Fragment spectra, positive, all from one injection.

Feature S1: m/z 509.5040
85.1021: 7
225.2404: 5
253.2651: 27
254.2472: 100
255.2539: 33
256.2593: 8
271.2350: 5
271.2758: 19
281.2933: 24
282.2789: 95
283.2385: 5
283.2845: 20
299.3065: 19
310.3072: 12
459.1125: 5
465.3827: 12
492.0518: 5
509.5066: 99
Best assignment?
Likely formula C32H64N2O2 ([M+H]+, ion C32H65N2O2+). Likely class: Fatty Acyls. Observed at 581 s.
Annotated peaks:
- m/z 254.2472 C16H32NO+
- m/z 281.2933 C18H37N2+
- m/z 282.2789 C18H36NO+
- m/z 283.2385 C16H31N2O2+
- m/z 299.3065 C18H39N2O+
- m/z 509.5066 C32H65N2O2+ (precursor)
Candidates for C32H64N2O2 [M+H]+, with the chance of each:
- N-[2-(tetradecanoylamino)ethyl]hexadecanamide, CCCCCCCCCCCCCCCC(=O)NCCNC(=O)CCCCCCCCCCCCC 0.50
- none of these 0.50

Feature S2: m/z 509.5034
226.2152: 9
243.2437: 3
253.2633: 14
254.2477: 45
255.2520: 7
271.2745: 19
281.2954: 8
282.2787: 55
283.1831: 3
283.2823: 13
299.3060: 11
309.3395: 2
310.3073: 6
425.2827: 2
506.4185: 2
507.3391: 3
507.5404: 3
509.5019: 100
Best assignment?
Likely formula C32H64N2O2 ([M+H]+, ion C32H65N2O2+). Likely class: Fatty Acyls. Observed at 582 s.
Annotated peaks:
- m/z 226.2152 C14H28NO+
- m/z 243.2437 C14H31N2O+
- m/z 253.2633 C16H33N2+
- m/z 254.2477 C16H32NO+
- m/z 271.2745 C16H35N2O+
- m/z 281.2954 C18H37N2+
- m/z 282.2787 C18H36NO+
- m/z 299.3060 C18H39N2O+
- m/z 509.5019 C32H65N2O2+ (precursor)
Candidates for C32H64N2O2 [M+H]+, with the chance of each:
- N-[2-(tetradecanoylamino)ethyl]hexadecanamide, CCCCCCCCCCCCCCCC(=O)NCCNC(=O)CCCCCCCCCCCCC 0.50
- none of these 0.50

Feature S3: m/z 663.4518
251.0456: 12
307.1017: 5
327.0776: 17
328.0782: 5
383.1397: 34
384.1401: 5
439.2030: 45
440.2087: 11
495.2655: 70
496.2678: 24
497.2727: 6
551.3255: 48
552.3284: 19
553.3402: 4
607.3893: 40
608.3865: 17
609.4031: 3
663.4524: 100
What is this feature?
Tris(2,4-di-tert-butylphenyl)phosphate, C42H63O4P, [M+H]+, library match (level 2). SMILES CC(C)(C)c1ccc(OP(=O)(Oc2ccc(C(C)(C)C)cc2C(C)(C)C)Oc2ccc(C(C)(C)C)cc2C(C)(C)C)c(C(C)(C)C)c1. (Organic phosphoric acids and derivatives). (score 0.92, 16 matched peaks). Observed at 617 s.
Annotated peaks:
- m/z 327.0776 C18H16O4P+
- m/z 383.1397 C22H24O4P+
- m/z 439.2030 C26H32O4P+
- m/z 495.2655 C30H40O4P+ (loss of C12H24)
- m/z 551.3255 C34H48O4P+ (loss of C8H16)
- m/z 553.3402 C34H50O4P+ (loss of C8H14)
- m/z 607.3893 C38H56O4P+ (loss of C4H8)
- m/z 609.4031 C38H58O4P+ (loss of C4H6)
- m/z 663.4524 C42H64O4P+ (precursor)

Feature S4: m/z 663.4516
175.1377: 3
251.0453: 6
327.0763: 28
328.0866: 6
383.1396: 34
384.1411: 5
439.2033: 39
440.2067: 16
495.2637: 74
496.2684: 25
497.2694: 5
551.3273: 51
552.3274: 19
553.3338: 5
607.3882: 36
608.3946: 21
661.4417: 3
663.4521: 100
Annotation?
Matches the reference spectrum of Tris(2,4-di-tert-butylphenyl)phosphate. Formula C42H63O4P, ion [M+H]+, structure CC(C)(C)c1cc(C(C)(C)C)ccc1OP(=O)(Oc1ccc(C(C)(C)C)cc1C(C)(C)C)Oc1ccc(C(C)(C)C)cc1C(C)(C)C. Class: Organic phosphoric acids and derivatives. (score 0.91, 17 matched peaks). Observed at 618 s.
Annotated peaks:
- m/z 327.0763 C18H16O4P+
- m/z 383.1396 C22H24O4P+
- m/z 439.2033 C26H32O4P+
- m/z 495.2637 C30H40O4P+ (loss of C12H24)
- m/z 551.3273 C34H48O4P+ (loss of C8H16)
- m/z 607.3882 C38H56O4P+ (loss of C4H8)
- m/z 608.3946 C38H57O4P+•
- m/z 663.4521 C42H64O4P+ (precursor)

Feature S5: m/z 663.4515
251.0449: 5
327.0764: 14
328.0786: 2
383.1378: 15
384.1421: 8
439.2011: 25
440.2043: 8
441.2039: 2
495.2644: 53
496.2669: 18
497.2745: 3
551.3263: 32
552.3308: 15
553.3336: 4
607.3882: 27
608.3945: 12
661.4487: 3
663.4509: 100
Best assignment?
Putatively Tris(2,4-di-tert-butylphenyl)phosphate (C42H63O4P, [M+H]+): CC(C)(C)c1ccc(OP(=O)(Oc2ccc(C(C)(C)C)cc2C(C)(C)C)Oc2ccc(C(C)(C)C)cc2C(C)(C)C)c(C(C)(C)C)c1. Class: Organic acids and derivatives / Organic phosphoric acids and derivatives. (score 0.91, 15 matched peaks). Observed at 619 s.
Annotated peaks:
- m/z 327.0764 C18H16O4P+
- m/z 439.2011 C26H32O4P+
- m/z 495.2644 C30H40O4P+ (loss of C12H24)
- m/z 551.3263 C34H48O4P+ (loss of C8H16)
- m/z 607.3882 C38H56O4P+ (loss of C4H8)
- m/z 663.4509 C42H64O4P+ (precursor)

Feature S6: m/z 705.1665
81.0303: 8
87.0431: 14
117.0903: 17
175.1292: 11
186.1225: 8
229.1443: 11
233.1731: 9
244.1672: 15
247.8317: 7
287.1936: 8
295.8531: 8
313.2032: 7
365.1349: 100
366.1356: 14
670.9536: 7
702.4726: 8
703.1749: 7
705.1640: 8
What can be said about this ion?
Formula only (level 4): C29H32F3N2O13P, [M+H]+. Observed at 635 s.
Annotated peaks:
- m/z 87.0431 C4H7O2+
- m/z 117.0903 C6H13O2+
- m/z 175.1292 C10H17F2+
- m/z 229.1443 C12H21O4+
- m/z 233.1731 C12H25O4+
- m/z 705.1640 C29H33F3N2O13P+ (precursor)

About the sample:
MS platform: maXis
Study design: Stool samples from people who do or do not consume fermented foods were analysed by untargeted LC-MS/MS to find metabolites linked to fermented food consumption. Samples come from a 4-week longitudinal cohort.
Run details: run type: blank
Title: Danone fermentation study
Keywords: fecal, fermentation, fermented foods
Repository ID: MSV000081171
